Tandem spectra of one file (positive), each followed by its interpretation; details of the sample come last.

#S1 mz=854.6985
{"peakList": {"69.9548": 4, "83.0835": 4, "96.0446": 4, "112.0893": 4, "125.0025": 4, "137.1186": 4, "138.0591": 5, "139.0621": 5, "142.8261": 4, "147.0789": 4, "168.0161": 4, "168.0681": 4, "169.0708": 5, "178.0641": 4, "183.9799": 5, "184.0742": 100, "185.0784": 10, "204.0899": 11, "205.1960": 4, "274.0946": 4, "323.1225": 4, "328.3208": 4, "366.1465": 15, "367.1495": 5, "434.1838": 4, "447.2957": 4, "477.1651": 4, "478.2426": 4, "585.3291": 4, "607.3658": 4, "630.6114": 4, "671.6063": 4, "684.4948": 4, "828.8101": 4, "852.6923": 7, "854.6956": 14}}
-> [M+H]+ of PC O-42:3, C50H96NO7P (rule-based lipid annotation). Only the total of carbons and double bonds is known. Observed at 8.3 min.
Fragment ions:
  m/z 96.0446 C5H6NO+
  m/z 184.0742 C5H15NO4P+

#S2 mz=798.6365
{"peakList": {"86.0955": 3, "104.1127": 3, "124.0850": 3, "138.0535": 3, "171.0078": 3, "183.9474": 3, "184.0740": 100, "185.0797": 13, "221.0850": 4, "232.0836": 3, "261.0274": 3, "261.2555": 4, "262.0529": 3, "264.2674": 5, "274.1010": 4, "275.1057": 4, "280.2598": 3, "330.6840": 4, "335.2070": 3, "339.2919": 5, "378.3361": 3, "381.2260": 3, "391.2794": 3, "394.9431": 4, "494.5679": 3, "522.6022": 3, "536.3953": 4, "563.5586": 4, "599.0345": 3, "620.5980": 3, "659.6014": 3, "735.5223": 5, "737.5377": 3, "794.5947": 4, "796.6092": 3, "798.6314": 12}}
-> Lipid: PC O-38:3 (C46H88NO7P, [M+H]+). Sum composition; the individual chains are not resolved. Observed at 8.4 min.
Fragment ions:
  m/z 184.0740 C5H15NO4P+
  m/z 264.2674 C18H34N+
  m/z 798.6314 precursor

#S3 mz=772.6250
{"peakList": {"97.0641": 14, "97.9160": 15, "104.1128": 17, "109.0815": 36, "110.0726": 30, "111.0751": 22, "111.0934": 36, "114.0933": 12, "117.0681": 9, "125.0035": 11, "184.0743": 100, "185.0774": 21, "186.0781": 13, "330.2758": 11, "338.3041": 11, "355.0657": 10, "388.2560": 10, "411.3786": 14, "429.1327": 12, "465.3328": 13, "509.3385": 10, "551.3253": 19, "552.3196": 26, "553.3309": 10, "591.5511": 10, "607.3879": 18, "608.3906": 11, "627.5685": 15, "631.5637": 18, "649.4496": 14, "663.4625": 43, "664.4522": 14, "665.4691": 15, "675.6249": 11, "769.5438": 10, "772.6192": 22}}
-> [M+H]+ of PC O-36:2, C44H86NO7P (rule-based lipid annotation). Sum composition; the individual chains are not resolved. Observed at 10.8 min.
Fragment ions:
  m/z 97.0641 C6H9O+
  m/z 338.3041 C21H40NO2+
  m/z 465.3328 C24H50O6P+
  m/z 591.5511 C42H71O+
  m/z 627.5685 C42H75O3+
  m/z 631.5637 C41H75O4+
  m/z 675.6249 C44H83O4+ (H4NO3P lost)
  m/z 772.6192 precursor

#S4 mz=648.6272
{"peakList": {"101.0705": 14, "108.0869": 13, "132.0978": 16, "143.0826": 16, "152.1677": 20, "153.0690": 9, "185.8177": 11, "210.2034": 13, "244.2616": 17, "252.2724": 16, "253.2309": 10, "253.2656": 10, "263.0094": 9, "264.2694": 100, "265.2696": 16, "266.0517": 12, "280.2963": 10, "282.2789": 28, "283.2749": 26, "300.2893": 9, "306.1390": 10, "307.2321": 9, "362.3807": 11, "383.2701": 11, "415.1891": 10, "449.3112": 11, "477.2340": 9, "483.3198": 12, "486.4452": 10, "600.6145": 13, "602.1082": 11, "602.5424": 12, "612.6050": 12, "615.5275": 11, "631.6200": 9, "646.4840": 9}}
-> Fragments are those of a ceramide. Mass fits Cer 18:1;O2/24:1, C42H81NO3, as [M+H]+. Observed at 12.4 min.
Fragment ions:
  m/z 244.2616 C15H34NO+
  m/z 264.2694 C18H34N+
  m/z 282.2789 C18H36NO+
  m/z 300.2893 C18H38NO2+
  m/z 612.6050 C42H78NO+ (2 H2O lost)

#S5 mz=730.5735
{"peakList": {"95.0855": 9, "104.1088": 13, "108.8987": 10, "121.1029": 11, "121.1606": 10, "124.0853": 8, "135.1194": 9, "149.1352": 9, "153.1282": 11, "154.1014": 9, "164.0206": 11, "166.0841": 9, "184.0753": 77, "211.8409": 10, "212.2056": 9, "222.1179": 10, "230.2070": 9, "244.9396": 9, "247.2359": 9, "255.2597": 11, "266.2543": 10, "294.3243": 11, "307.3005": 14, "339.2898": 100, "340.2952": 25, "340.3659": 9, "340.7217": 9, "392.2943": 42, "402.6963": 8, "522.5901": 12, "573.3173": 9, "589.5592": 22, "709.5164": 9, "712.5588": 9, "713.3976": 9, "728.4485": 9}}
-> Ion formula C41H81NO7P+; adduct and structure open. Likely class: Glycerophospholipids. Estimated probability 0.99. Observed at 13.2 min.
Fragment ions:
  m/z 95.0855 C7H11+
  m/z 153.1282 C10H17O+
  m/z 184.0753 C12H10NO+
  m/z 307.3005 C21H39O+
  m/z 339.2898 C21H39O3+
  m/z 712.5588 C41H79NO6P+ (H2O lost)

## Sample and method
Study organism: Pseudomonas aeruginosa group
Acquired on: maXis
Study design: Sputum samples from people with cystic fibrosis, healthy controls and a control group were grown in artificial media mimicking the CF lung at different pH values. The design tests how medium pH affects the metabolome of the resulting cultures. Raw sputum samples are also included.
Material: sputum (uncultured)
Study: WinCF pH Experiments
Keywords: cystic fibrosis
Accession: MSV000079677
